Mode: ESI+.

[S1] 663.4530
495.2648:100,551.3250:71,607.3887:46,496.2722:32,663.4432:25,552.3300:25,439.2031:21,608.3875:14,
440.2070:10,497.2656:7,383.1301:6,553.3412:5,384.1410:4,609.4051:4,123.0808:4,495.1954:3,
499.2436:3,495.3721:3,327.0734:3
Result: [M+H]+, C42H63O4P, CC(C)(C)c1cc(C(C)(C)C)ccc1OP(=O)(Oc1ccc(C(C)(C)C)cc1C(C)(C)C)Oc1ccc(C(C)(C)C)cc1C(C)(C)C, Tris(2,4-di-tert-butylphenyl)phosphate [level 2]. (Organic acids and derivatives / Organic phosphoric acids and derivatives). Retention time: 786 s.
Assigned peaks: 663.4432: precursor; 607.3887: C38H56O4P+ (loss of C4H8); 551.3250: C34H48O4P+; 496.2722: C30H41O4P+•; 495.2648: C30H40O4P+

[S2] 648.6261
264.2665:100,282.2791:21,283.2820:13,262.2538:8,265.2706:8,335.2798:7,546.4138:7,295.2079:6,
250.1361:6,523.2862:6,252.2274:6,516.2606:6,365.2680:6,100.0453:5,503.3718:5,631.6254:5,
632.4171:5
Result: Level 3: Cer 18:1;O2/24:1 | C42H81NO3 | [M+H]+. Double-bond positions are not determined. Retention time: 752 s.
Assigned peaks: 264.2665: C18H34N+

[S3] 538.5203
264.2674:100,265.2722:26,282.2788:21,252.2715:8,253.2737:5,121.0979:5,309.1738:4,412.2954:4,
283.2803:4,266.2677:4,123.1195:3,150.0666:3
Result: Head-group and chain ions give ceramide: Cer 18:1;O2/16:0, C34H67NO3, [M+H]+. Double-bond positions are not determined. Retention time: 749 s.
Assigned peaks: 264.2674: C18H34N+

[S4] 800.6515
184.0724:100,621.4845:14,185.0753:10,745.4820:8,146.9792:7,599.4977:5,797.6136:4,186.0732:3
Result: Likely formula C46H90NO7P ([M+H]+, ion C46H91NO7P+). Likely class: Glycerophospholipids. Confidence 0.94. Retention time: 625 s.

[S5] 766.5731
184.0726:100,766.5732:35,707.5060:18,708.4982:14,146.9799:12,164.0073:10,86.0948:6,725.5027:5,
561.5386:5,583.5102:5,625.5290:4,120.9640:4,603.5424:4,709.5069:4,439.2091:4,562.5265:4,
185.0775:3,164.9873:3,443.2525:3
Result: Composition C44H81NO7P+; not identified further. Likely class: Glycerophospholipids. Confidence 0.99. Retention time: 744 s.
Assigned peaks: 766.5732: precursor; 625.5290: C38H74O4P+

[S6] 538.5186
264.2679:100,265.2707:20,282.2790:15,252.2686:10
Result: Cer 18:1;O2/16:0, C34H67NO3, [M+H]+; ceramide by its class-specific fragments. Retention time: 753 s.
Assigned peaks: 264.2679: C18H34N+

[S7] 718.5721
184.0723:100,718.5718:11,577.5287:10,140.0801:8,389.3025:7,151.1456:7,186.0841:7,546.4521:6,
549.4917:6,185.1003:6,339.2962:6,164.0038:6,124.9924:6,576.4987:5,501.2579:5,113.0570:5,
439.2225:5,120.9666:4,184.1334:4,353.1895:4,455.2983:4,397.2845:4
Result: [M+H]+ of PC O-32:1, C40H80NO7P (rule-based lipid annotation). Retention time: 741 s.
Assigned peaks: 718.5718: precursor; 577.5287: C34H74O4P+; 389.3025: C25H41O3+

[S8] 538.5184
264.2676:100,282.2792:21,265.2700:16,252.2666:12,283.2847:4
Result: Head-group and chain ions give ceramide: Cer 18:1;O2/16:0, C34H67NO3, [M+H]+. Double-bond positions are not determined. Retention time: 751 s.
Assigned peaks: 264.2676: C18H34N+; 252.2666: C17H34N+

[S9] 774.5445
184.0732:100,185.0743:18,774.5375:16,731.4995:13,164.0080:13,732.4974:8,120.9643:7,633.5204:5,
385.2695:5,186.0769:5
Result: Precursor ion composition C45H77NO7P+; no structure assigned. Retention time: 735 s.
Assigned peaks: 774.5375: precursor; 731.4995: C43H72O7P+ (loss of C2H5N); 633.5204: C43H69O3+; 385.2695: C18H42O6P+

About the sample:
Source: Homo sapiens
MS platform: maXis
Clinical group: cystic fibrosis
Material: sputum
Extract: ethyl acetate and methanol
Method: Bruker maXis Impact II, C18 reversed-phase LC-MS/MS
Project: Longitudinal CF Sputum Samples
